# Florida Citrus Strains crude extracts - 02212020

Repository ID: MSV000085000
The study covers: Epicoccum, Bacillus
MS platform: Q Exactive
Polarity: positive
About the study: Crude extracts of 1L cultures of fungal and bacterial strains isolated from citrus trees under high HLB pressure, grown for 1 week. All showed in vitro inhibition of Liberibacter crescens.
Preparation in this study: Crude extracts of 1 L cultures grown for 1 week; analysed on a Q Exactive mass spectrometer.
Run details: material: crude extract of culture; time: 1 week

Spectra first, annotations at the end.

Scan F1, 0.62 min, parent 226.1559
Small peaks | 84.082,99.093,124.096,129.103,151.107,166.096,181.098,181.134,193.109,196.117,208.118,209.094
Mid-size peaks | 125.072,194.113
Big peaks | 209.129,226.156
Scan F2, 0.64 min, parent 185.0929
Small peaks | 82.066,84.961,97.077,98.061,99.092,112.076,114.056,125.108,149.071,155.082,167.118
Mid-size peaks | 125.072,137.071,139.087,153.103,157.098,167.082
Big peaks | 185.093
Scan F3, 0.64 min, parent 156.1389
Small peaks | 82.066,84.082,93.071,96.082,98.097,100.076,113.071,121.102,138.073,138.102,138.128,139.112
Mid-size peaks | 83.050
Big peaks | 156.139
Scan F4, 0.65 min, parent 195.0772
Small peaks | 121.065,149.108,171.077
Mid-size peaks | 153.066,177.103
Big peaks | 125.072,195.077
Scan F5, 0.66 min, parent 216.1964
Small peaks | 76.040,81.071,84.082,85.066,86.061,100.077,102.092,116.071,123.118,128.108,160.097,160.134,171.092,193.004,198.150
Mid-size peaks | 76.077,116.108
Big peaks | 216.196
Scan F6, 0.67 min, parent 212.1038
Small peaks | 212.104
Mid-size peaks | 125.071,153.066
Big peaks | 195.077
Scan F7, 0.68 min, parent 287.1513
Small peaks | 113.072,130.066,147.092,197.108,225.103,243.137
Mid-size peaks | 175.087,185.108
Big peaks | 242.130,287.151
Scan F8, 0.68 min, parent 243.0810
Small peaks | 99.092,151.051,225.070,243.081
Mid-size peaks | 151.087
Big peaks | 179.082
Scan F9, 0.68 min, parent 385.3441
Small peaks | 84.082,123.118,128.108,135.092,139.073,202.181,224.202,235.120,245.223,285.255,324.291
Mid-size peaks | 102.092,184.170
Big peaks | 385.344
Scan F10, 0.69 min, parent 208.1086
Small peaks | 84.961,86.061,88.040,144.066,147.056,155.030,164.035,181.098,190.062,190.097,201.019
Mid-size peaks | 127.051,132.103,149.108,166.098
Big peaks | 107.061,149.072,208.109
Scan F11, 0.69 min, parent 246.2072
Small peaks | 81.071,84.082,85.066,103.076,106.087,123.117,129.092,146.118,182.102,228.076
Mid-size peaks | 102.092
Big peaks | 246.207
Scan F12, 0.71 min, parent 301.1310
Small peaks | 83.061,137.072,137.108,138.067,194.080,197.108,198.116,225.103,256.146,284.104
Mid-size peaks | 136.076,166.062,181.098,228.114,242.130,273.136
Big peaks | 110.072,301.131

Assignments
F1 (226.1559): Ion formula C11H20N3O2+; adduct and structure open.
Annotated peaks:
84.082 C5H10N+ (loss of C6H10N2O2)
125.072 C6H9N2O+ (loss of C5H11NO)
181.134 C10H17N2O+ (loss of CH3NO)
209.129 C11H17N2O2+ (loss of NH3)
226.156 precursor
F2 (185.0929): Ion formula C8H13N2O3+; adduct and structure open.
Annotated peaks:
98.061 C5H8NO+ (loss of C3H5NO2)
99.092 C5H11N2+ (loss of C3H2O3)
114.056 C5H8NO2+ (loss of C3H5NO)
125.072 C6H9N2O+ (loss of C2H4O2)
137.071 C7H9N2O+ (loss of CH4O2)
139.087 C7H11N2O+ (loss of CH2O2)
157.098 C7H13N2O2+ (loss of CO)
167.082 C8H11N2O2+ (loss of H2O)
185.093 precursor
F3 (156.1389): Ion formula C9H18NO+; adduct and structure open.
Annotated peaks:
82.066 C5H8N+ (loss of C4H10O)
83.050 C5H7O+ (loss of C4H11N)
84.082 C5H10N+ (loss of C4H8O)
93.071 C7H9+ (loss of C2H9NO)
98.097 C6H12N+ (loss of C3H6O)
100.076 C5H10NO+ (loss of C4H8)
121.102 C9H13+ (loss of H2O + NH3)
138.128 C9H16N+ (loss of H2O)
139.112 C9H15O+ (loss of NH3)
156.139 precursor
F4 (195.0772): Ion formula C9H11N2O3+; adduct and structure open.
Annotated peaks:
125.072 C6H9N2O+ (loss of C3H2O2)
153.066 C7H9N2O2+ (loss of C2H2O)
195.077 precursor
F5 (216.1964): Ion C12H26NO2+, likely [M+H]+ of C12H25NO2; structure open.
Ranked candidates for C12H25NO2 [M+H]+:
1-(2-hydroxypropyl)-2,2,6,6-tetramethylpiperidin-4-ol, CC(O)CN1C(C)(C)CC(O)CC1(C)C: 0.09
1-(2-methoxyethyl)-2,2,6,6-tetramethylpiperidin-4-ol, COCCN1C(C)(C)CC(O)CC1(C)C: 0.07
1-(3-hydroxypropyl)-2,2,6,6-tetramethylpiperidin-4-ol, CC1(C)CC(O)CC(C)(C)N1CCCO (in silico): 0.05
other: 0.79
Annotated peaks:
76.040 C2H6NO2+ (loss of C10H20)
76.077 C3H10NO+ (loss of C9H16O)
81.071 C6H9+ (loss of C6H17NO2)
84.082 C5H10N+ (loss of C7H16O2)
85.066 C5H9O+ (loss of C7H17NO)
116.071 C5H10NO2+ (loss of C7H16)
116.108 C6H14NO+ (loss of C6H12O)
123.118 C9H15+ (loss of C3H11NO2)
216.196 precursor
F6 (212.1038): Ion C9H14N3O3+, likely [M+H]+ of C9H13N3O3; structure open. Likely class: Carboxylic acids and derivatives.
Ranked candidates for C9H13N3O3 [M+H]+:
NC(=O)CC1NC(=O)C2CCCN2C1=O (in silico): 0.21
other: 0.79
Annotated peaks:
125.071 C6H9N2O+ (loss of C3H5NO2)
153.066 C7H9N2O2+ (loss of C2H5NO)
195.077 C9H11N2O3+ (loss of NH3)
212.104 precursor
F7 (287.1513): Tentative composition C15H19N4O2+.
Annotated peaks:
113.072 C5H9N2O+ (loss of C10H10N2O)
147.092 C9H11N2+ (loss of C6H8N2O2)
175.087 C10H11N2O+ (loss of C5H8N2O)
185.108 C12H13N2+ (loss of C3H6N2O2)
242.130 C14H16N3O+ (loss of CH3NO)
287.151 precursor
F8 (243.0810): C10H15N2O3S+ fits the precursor and fragments; [M+H]+ of C10H14N2O3S. Structure not assigned.
Annotated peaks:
151.051 C7H7N2O2+ (loss of C3H8OS)
151.087 C8H11N2O+ (loss of C2H4O2S)
179.082 C9H11N2O2+ (loss of CH4OS)
225.070 C10H13N2O2S+ (loss of H2O)
243.081 precursor
F9 (385.3441): Ion C22H45N2O3+, likely [M+H]+ of C22H44N2O3; structure open.
Annotated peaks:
84.082 C5H10N+
102.092 C5H12NO+
128.108 C7H14NO+
135.092 C8H11N2+
184.170 C11H22NO+
202.181 C11H24NO2+ (loss of C11H21NO)
285.255 C16H33N2O2+ (loss of C6H12O)
385.344 precursor
F10 (208.1086): Ion C10H14N3O2+, likely [M+H]+ of C10H13N3O2; structure open.
Annotated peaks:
107.061 C6H7N2+ (loss of C4H7NO2)
127.051 C5H7N2O2+ (loss of C5H7N)
149.072 C8H9N2O+ (loss of C2H5NO)
149.108 C9H13N2+ (loss of CHNO2)
166.098 C8H12N3O+ (loss of C2H2O)
181.098 C9H13N2O2+ (loss of HCN)
208.109 precursor
F11 (246.2072): Ion C13H28NO3+, likely [M+H]+ of C13H27NO3; structure open.
Ranked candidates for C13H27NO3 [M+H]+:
CC1(C)CC(O)CC(C)(C)N1CCOCCO (in silico): 0.18
CC1(C)CC(OCCO)CC(C)(C)N1CCO: 0.05
CC(C)(O)CON1C(C)(C)CC(O)CC1(C)C: 0.03
other: 0.74
Annotated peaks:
85.066 C5H9O+ (loss of C8H19NO2)
102.092 C5H12NO+ (loss of C8H16O2)
123.117 C9H15+ (loss of C4H13NO3)
129.092 C7H13O2+ (loss of C6H15NO)
146.118 C7H16NO2+ (loss of C6H12O)
246.207 precursor
F12 (301.1310): Tentative composition C15H17N4O3+.
Annotated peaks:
83.061 C4H7N2+
110.072 C5H8N3+ (loss of C10H9NO3)
136.076 C8H10NO+ (loss of C7H7N3O2)
137.072 C7H9N2O+ (loss of C8H8N2O2)
137.108 C8H13N2+ (loss of C7H4N2O3)
138.067 C6H8N3O+ (loss of C9H9NO2)
166.062 C7H8N3O2+ (loss of C8H9NO)
181.098 C9H13N2O2+ (loss of C6H4N2O)
197.108 C13H13N2+ (loss of C2H4N2O3)
198.116 C13H14N2+•
225.103 C14H13N2O+ (loss of CH4N2O2)
228.114 C13H14N3O+ (loss of C2H3NO2)
242.130 C14H16N3O+ (loss of CHNO2)
273.136 C14H17N4O2+ (loss of CO)
284.104 C15H14N3O3+ (loss of NH3)
301.131 precursor
